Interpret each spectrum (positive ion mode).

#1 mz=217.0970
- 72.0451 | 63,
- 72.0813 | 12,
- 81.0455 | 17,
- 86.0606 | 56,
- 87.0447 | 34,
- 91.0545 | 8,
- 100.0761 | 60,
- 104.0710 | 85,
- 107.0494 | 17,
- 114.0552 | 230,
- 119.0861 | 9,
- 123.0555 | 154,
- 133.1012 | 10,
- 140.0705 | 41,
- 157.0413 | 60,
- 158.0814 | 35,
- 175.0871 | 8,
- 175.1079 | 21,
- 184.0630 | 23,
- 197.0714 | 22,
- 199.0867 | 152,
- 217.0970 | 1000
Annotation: Ion C12H13N2O2+, likely [M+H]+ of C12H12N2O2; structure open. It comes off at 255 s.
Assigned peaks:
  217.0970 C12H13N2O2+ precursor
  199.0867 C12H11N2O+
  184.0630 C11H8N2O+•
  140.0705 C7H10NO2+
  133.1012 C10H13+
  123.0555 C6H7N2O+
  114.0552 C5H8NO2+
  107.0494 C7H7O+
  87.0447 C4H7O2+
  86.0606 C4H8NO+
  81.0455 C4H5N2+
  72.0451 C3H6NO+

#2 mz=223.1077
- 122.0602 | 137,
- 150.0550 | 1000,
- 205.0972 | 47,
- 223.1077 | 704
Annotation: Ion C11H15N2O3+, likely [M+H]+ of C11H14N2O3; structure open. It comes off at 288 s.
Assigned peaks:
  223.1077 C11H15N2O3+ precursor
  205.0972 C11H13N2O2+
  150.0550 C8H8NO2+
  122.0602 C7H8NO+

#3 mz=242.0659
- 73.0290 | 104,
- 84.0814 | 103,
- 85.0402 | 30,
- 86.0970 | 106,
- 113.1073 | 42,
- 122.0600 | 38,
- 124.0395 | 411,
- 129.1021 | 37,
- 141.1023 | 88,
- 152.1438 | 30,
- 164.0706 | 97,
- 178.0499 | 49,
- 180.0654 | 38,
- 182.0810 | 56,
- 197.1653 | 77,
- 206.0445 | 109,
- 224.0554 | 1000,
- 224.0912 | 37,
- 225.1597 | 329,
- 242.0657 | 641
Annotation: Composition C10H12NO6+; not identified further. It comes off at 241 s.
Assigned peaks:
  242.0657 C10H12NO6+ precursor
  224.0554 C10H10NO5+
  206.0445 C10H8NO4+
  178.0499 C9H8NO3+
  164.0706 C9H10NO2+
  124.0395 C6H6NO2+
  73.0290 C3H5O2+

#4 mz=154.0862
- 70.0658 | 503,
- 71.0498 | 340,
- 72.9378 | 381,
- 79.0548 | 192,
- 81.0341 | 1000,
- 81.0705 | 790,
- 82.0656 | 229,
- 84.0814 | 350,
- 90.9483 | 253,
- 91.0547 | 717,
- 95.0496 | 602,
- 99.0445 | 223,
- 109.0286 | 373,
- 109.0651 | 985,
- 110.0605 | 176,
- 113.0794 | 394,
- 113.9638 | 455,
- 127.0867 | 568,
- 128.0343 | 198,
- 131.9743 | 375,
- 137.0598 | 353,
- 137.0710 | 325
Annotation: Composition C8H12NO2+; not identified further. It comes off at 282 s.
Assigned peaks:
  137.0598 C8H9O2+
  110.0605 C6H8NO+
  109.0651 C7H9O+
  109.0286 C6H5O2+
  99.0445 C5H7O2+
  95.0496 C6H7O+
  91.0547 C7H7+
  84.0814 C5H10N+
  82.0656 C5H8N+
  81.0705 C6H9+
  81.0341 C5H5O+
  79.0548 C6H7+
  71.0498 C4H7O+
  70.0658 C4H8N+

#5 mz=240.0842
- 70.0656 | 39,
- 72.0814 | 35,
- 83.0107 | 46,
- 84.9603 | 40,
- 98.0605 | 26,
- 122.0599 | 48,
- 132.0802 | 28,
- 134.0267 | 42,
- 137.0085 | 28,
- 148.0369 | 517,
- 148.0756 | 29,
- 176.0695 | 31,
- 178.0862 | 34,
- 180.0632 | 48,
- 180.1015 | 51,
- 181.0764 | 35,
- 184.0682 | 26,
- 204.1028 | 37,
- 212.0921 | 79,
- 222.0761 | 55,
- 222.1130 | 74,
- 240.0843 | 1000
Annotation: Composition C9H15NNaO5+; not identified further. Another ion of the same compound would help confirm this. It comes off at 304 s.
Assigned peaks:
  240.0843 C9H15NNaO5+ precursor
  180.0632 C7H11NNaO3+
  148.0756 C9H10NO+
  148.0369 C6H7NNaO2+
  122.0599 C7H8NO+
  98.0605 C5H8NO+
  83.0107 C2H4NaO2+
  72.0814 C4H10N+
  70.0656 C4H8N+

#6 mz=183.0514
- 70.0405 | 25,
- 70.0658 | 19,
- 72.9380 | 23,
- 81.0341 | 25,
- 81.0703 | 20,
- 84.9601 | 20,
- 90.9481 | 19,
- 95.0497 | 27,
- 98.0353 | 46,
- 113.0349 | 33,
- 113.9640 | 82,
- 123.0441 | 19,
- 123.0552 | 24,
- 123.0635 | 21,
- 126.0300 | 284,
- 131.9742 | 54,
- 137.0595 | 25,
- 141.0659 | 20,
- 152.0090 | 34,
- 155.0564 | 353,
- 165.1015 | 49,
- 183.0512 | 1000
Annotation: Ion C6H7N4O3+, likely [M+H]+ of C6H6N4O3; structure open. It comes off at 291 s.
Chance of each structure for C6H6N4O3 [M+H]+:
  1-methyluric acid, Cn1c(=O)[nH]c2[nH]c(=O)[nH]c2c1=O (0.44)
  CN1C(=O)NC(=N)C(=NC=O)C1=O (0.10)
  not listed (0.46)
Assigned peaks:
  183.0512 C6H7N4O3+ precursor
  155.0564 C5H7N4O2+
  126.0300 C4H4N3O2+
  113.0349 C4H5N2O2+
  98.0353 C3H4N3O+

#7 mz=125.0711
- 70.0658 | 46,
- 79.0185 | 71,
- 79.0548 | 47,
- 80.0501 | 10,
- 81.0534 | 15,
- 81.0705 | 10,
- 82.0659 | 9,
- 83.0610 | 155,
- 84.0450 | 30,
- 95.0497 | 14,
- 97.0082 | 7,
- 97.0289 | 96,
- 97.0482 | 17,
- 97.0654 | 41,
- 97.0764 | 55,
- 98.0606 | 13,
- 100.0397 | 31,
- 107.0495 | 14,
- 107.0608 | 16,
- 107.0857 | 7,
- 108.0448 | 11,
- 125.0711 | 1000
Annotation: Composition C6H9N2O+; not identified further. It comes off at 227 s.
Assigned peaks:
  125.0711 C6H9N2O+ precursor
  108.0448 C6H6NO+
  107.0608 C6H7N2+
  98.0606 C5H8NO+
  97.0764 C5H9N2+
  84.0450 C4H6NO+
  83.0610 C4H7N2+
  82.0659 C5H8N+
  80.0501 C5H6N+
  79.0185 C5H3O+
  70.0658 C4H8N+

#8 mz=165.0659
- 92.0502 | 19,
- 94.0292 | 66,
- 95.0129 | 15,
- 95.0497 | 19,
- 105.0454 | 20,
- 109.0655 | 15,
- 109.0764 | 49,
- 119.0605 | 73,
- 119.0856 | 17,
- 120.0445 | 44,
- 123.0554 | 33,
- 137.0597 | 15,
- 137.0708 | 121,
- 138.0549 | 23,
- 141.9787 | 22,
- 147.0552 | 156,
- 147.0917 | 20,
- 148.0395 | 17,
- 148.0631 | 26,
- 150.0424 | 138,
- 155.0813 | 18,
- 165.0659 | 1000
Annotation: Composition C8H9N2O2+; not identified further. It comes off at 242 s.
Assigned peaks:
  165.0659 C8H9N2O2+ precursor
  150.0424 C7H6N2O2+•
  148.0631 C8H8N2O+•
  148.0395 C8H6NO2+
  147.0552 C8H7N2O+
  138.0549 C7H8NO2+
  137.0708 C7H9N2O+
  123.0554 C6H7N2O+
  120.0445 C7H6NO+
  119.0605 C7H7N2+
  109.0764 C6H9N2+
  109.0655 C7H9O+
  105.0454 C6H5N2+
  95.0497 C6H7O+
  95.0129 C5H3O2+
  94.0292 C5H4NO+
  92.0502 C6H6N+

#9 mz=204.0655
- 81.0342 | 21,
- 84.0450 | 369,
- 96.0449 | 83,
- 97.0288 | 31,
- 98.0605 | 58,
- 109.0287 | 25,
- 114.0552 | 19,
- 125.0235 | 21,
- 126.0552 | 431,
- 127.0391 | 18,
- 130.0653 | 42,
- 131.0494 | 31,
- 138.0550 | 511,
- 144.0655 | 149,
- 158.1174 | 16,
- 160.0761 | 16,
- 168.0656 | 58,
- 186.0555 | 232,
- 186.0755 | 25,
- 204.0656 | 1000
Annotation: Composition C11H10NO3+; not identified further. It comes off at 260 s.
Assigned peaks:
  204.0656 C11H10NO3+ precursor
  186.0555 C11H8NO2+
  138.0550 C7H8NO2+
  131.0494 C9H7O+
  130.0653 C9H8N+
  125.0235 C6H5O3+
  109.0287 C6H5O2+
  97.0288 C5H5O2+
  96.0449 C5H6NO+
  84.0450 C4H6NO+
  81.0342 C5H5O+

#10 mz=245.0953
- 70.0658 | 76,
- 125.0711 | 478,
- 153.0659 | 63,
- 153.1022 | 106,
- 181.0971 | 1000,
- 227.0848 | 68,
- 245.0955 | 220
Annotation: Ion C10H17N2O3S+, likely [M+H]+ of C10H16N2O3S; structure open. Class: Carboxylic acids and derivatives. It comes off at 250 s.
Chance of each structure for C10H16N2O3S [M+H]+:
  Cyclo(L-Pro-OMet), C[S+]([O-])CCC1NC(=O)C2CCCN2C1=O (0.38)
  not listed (0.62)
Assigned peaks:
  245.0955 C10H17N2O3S+ precursor
  227.0848 C10H15N2O2S+
  181.0971 C9H13N2O2+
  153.1022 C8H13N2O+
  153.0659 C7H9N2O2+
  125.0711 C6H9N2O+
  70.0658 C4H8N+

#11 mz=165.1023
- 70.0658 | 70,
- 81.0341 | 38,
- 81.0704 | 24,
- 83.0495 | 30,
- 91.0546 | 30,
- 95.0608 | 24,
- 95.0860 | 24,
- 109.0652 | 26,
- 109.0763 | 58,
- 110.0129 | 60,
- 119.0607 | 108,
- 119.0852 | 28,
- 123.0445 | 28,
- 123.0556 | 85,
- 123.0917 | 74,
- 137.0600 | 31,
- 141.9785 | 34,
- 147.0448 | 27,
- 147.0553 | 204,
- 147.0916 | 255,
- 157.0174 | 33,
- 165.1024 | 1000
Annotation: Composition C9H13N2O+; not identified further. It comes off at 278 s.
Assigned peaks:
  165.1024 C9H13N2O+ precursor
  147.0916 C9H11N2+
  123.0917 C7H11N2+
  123.0556 C6H7N2O+
  119.0607 C7H7N2+
  109.0763 C6H9N2+
  109.0652 C7H9O+
  95.0860 C7H11+
  95.0608 C5H7N2+
  91.0546 C7H7+
  83.0495 C5H7O+
  81.0704 C6H9+
  81.0341 C5H5O+
  70.0658 C4H8N+

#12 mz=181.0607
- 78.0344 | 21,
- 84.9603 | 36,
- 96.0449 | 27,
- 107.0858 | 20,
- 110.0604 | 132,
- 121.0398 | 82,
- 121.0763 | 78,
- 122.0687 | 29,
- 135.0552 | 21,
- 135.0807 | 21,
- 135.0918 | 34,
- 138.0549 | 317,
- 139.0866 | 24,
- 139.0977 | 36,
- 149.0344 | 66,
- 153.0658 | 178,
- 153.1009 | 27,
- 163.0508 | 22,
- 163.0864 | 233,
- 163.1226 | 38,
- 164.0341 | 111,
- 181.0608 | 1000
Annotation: Composition C8H9N2O3+; not identified further. It comes off at 299 s.
Assigned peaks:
  181.0608 C8H9N2O3+ precursor
  164.0341 C8H6NO3+
  163.0508 C8H7N2O2+
  153.0658 C7H9N2O2+
  149.0344 C7H5N2O2+
  138.0549 C7H8NO2+
  135.0552 C7H7N2O+
  121.0398 C6H5N2O+
  110.0604 C6H8NO+
  96.0449 C5H6NO+
  78.0344 C5H4N+

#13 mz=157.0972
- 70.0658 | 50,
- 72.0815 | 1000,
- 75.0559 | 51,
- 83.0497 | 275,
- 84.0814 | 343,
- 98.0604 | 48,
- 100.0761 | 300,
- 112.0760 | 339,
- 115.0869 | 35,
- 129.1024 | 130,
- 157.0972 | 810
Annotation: Ion C7H13N2O2+, likely [M+H]+ of C7H12N2O2; structure open. Class: Carboxylic acids and derivatives. It comes off at 256 s.
Chance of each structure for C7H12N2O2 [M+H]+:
  CC(C)C1NC(=O)CNC1=O (0.10)
  3-propylpiperazine-2,5-dione, CCCC1NC(=O)CNC1=O (0.03)
  not listed (0.87)
Assigned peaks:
  157.0972 C7H13N2O2+ precursor
  129.1024 C6H13N2O+
  112.0760 C6H10NO+
  100.0761 C5H10NO+
  98.0604 C5H8NO+
  84.0814 C5H10N+
  83.0497 C5H7O+
  75.0559 C2H7N2O+
  72.0815 C4H10N+
  70.0658 C4H8N+

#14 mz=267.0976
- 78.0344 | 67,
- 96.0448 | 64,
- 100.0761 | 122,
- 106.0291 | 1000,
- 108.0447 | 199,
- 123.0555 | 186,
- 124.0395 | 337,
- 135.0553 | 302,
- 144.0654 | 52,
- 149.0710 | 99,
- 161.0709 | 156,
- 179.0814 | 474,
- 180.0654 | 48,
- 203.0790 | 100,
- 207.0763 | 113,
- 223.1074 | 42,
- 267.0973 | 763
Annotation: Ion C12H15N2O5+, likely [M+H]+ of C12H14N2O5; structure open. It comes off at 251 s.
Assigned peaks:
  267.0973 C12H15N2O5+ precursor
  223.1074 C11H15N2O3+
  207.0763 C10H11N2O3+
  180.0654 C9H10NO3+
  179.0814 C9H11N2O2+
  161.0709 C9H9N2O+
  149.0710 C8H9N2O+
  144.0654 C6H10NO3+
  135.0553 C7H7N2O+
  124.0395 C6H6NO2+
  123.0555 C6H7N2O+
  108.0447 C6H6NO+
  106.0291 C6H4NO+
  100.0761 C5H10NO+
  96.0448 C5H6NO+
  78.0344 C5H4N+

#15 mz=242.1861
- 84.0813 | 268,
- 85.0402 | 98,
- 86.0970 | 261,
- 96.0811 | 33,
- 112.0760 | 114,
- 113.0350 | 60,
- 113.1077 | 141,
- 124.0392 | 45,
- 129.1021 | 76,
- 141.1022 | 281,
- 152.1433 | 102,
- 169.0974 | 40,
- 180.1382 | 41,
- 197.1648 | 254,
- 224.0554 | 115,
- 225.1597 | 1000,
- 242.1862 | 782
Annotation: Ion C12H24N3O2+, likely [M+H]+ of C12H23N3O2; structure open. It comes off at 266 s.
Chance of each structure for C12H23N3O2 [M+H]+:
  3-(4-aminobutyl)-6-(2-methylpropyl)piperazine-2,5-dione, CC(C)CC1NC(=O)C(CCCCN)NC1=O (0.40)
  3-(4-aminobutyl)-6-[(2S)-butan-2-yl]piperazine-2,5-dione, CCC(C)C1NC(=O)C(CCCCN)NC1=O (in silico) (0.10)
  not listed (0.50)
Assigned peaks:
  242.1862 C12H24N3O2+ precursor
  225.1597 C12H21N2O2+
  197.1648 C11H21N2O+
  180.1382 C11H18NO+
  152.1433 C10H18N+
  141.1022 C7H13N2O+
  129.1021 C6H13N2O+
  124.0392 C6H6NO2+
  113.1077 C6H13N2+
  113.0350 C4H5N2O2+
  112.0760 C6H10NO+
  86.0970 C5H12N+
  85.0402 C3H5N2O+
  84.0813 C5H10N+

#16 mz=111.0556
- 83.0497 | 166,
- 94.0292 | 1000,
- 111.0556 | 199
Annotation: Ion C5H7N2O+, likely [M+H]+ of C5H6N2O; structure open. It comes off at 252 s.
Assigned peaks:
  111.0556 C5H7N2O+ precursor
  94.0292 C5H4NO+

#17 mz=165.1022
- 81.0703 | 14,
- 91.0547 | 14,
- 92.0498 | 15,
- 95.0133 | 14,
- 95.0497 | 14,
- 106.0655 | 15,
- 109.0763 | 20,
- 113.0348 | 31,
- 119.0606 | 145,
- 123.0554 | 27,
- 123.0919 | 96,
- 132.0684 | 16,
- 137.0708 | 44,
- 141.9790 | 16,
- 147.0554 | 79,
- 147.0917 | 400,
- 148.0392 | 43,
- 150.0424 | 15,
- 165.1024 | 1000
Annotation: Composition C9H13N2O+; not identified further. It comes off at 252 s.
Assigned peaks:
  165.1024 C9H13N2O+ precursor
  147.0917 C9H11N2+
  137.0708 C7H9N2O+
  123.0919 C7H11N2+
  123.0554 C6H7N2O+
  119.0606 C7H7N2+
  109.0763 C6H9N2+

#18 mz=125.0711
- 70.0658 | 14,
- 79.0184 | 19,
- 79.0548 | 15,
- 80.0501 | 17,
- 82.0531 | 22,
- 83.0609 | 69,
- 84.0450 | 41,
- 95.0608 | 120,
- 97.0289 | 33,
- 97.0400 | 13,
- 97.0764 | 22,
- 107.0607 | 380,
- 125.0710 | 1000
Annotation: Composition C6H9N2O+; not identified further. It comes off at 252 s.
Assigned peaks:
  125.0710 C6H9N2O+ precursor
  107.0607 C6H7N2+
  97.0764 C5H9N2+
  95.0608 C5H7N2+
  84.0450 C4H6NO+
  83.0609 C4H7N2+
  80.0501 C5H6N+
  79.0184 C5H3O+

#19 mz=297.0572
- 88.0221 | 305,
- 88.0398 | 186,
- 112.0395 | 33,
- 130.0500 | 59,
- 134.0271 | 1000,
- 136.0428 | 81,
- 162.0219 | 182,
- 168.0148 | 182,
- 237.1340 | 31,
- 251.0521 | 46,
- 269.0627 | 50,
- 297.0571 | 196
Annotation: Ion C9H17N2O5S2+, likely [M+H]+ of C9H16N2O5S2; structure open. Class: Carboxylic acids and derivatives. It comes off at 297 s.
Chance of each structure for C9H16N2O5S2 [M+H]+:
  CNC(CSSCC(C(=O)O)N(C)C=O)C(=O)O (in silico) (0.15)
  not listed (0.85)
Assigned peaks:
  297.0571 C9H17N2O5S2+ precursor
  269.0627 C8H17N2O4S2+
  251.0521 C8H15N2O3S2+
  168.0148 C4H10NO2S2+
  162.0219 C5H8NO3S+
  136.0428 C4H10NO2S+
  134.0271 C4H8NO2S+
  130.0500 C5H8NO3+
  88.0398 C3H6NO2+
  88.0221 C3H6NS+

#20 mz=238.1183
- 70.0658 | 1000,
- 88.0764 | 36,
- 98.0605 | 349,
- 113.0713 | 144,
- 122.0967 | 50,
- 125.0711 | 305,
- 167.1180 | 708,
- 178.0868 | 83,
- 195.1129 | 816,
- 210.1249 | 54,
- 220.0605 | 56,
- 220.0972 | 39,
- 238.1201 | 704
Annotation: Composition C11H16N3O3+; not identified further. It comes off at 319 s.
Assigned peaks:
  238.1201 C11H16N3O3+ precursor
  210.1249 C10H16N3O2+
  195.1129 C10H15N2O2+
  178.0868 C10H12NO2+
  167.1180 C9H15N2O+
  125.0711 C6H9N2O+
  122.0967 C8H12N+
  113.0713 C5H9N2O+
  98.0605 C5H8NO+
  70.0658 C4H8N+

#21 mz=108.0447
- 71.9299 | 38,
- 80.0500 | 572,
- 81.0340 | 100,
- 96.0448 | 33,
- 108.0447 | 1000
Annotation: Composition C6H6NO+; not identified further. It comes off at 298 s.
Assigned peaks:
  108.0447 C6H6NO+ precursor
  81.0340 C5H5O+
  80.0500 C5H6N+

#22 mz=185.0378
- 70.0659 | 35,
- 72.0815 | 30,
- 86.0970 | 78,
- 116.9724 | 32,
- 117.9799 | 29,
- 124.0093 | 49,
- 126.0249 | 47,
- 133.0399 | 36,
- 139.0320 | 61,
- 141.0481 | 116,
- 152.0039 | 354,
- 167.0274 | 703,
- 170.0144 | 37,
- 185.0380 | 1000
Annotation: Ion C7H9N2O2S+, likely [M+H]+ of C7H8N2O2S; structure open. It comes off at 309 s.
Chance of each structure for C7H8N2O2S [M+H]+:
  3-amino-2-methylsulfanylpyridine-4-carboxylic acid, CSc1nccc(C(=O)O)c1N (0.23)
  3-(2-methylsulfanyl-1H-imidazol-5-yl)prop-2-enoic acid, CSc1ncc(C=CC(=O)O)[nH]1 (0.07)
  not listed (0.70)
Assigned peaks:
  185.0380 C7H9N2O2S+ precursor
  167.0274 C7H7N2OS+
  152.0039 C6H4N2OS+•
  141.0481 C6H9N2S+
  139.0320 C6H7N2S+
  133.0399 C7H5N2O+
  70.0659 C4H8N+

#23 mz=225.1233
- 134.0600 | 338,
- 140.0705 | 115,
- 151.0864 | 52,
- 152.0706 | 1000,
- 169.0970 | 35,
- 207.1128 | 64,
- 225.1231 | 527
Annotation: Ion C11H17N2O3+, likely [M+H]+ of C11H16N2O3; structure open. Class: Pyridines and derivatives. It comes off at 312 s.
Chance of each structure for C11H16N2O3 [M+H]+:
  CCC(=O)NCc1c(CO)cnc(C)c1O (0.24)
  not listed (0.76)
Assigned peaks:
  225.1231 C11H17N2O3+ precursor
  207.1128 C11H15N2O2+
  152.0706 C8H10NO2+
  151.0864 C8H11N2O+
  140.0705 C7H10NO2+
  134.0600 C8H8NO+

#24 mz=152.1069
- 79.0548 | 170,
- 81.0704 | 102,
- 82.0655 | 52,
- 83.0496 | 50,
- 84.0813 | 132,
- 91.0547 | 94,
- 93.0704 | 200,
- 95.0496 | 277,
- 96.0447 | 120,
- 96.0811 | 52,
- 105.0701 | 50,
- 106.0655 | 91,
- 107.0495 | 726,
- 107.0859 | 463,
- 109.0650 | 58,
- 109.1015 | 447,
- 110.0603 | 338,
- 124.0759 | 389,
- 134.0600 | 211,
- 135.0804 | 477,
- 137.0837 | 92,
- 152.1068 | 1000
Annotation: Composition C9H14NO+; not identified further. It comes off at 300 s.
Assigned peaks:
  152.1068 C9H14NO+ precursor
  135.0804 C9H11O+
  124.0759 C7H10NO+
  110.0603 C6H8NO+
  109.1015 C8H13+
  109.0650 C7H9O+
  107.0859 C8H11+
  107.0495 C7H7O+
  106.0655 C7H8N+
  105.0701 C8H9+
  96.0811 C6H10N+
  96.0447 C5H6NO+
  95.0496 C6H7O+
  93.0704 C7H9+
  91.0547 C7H7+
  84.0813 C5H10N+
  83.0496 C5H7O+
  82.0655 C5H8N+
  81.0704 C6H9+
  79.0548 C6H7+

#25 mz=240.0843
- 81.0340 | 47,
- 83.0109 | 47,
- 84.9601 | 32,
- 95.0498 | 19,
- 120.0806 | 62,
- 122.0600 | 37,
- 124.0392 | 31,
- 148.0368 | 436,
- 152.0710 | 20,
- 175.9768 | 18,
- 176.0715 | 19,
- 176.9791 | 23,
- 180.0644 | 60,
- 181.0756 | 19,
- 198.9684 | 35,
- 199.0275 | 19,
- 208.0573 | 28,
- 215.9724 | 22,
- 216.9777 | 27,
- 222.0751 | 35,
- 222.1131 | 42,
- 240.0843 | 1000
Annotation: Composition C9H15NNaO5+; not identified further. Another ion of the same compound would help confirm this. It comes off at 281 s.
Assigned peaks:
  240.0843 C9H15NNaO5+ precursor
  152.0710 C8H10NO2+
  148.0368 C6H7NNaO2+
  124.0392 C6H6NO2+
  122.0600 C7H8NO+
  120.0806 C8H10N+
  95.0498 C6H7O+
  83.0109 C2H4NaO2+
  81.0340 C5H5O+

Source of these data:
Species: Streptomyces scabies
MS platform: Q Exactive
Sample: extract: methanol; genotype: wild type; medium: MYM
Project: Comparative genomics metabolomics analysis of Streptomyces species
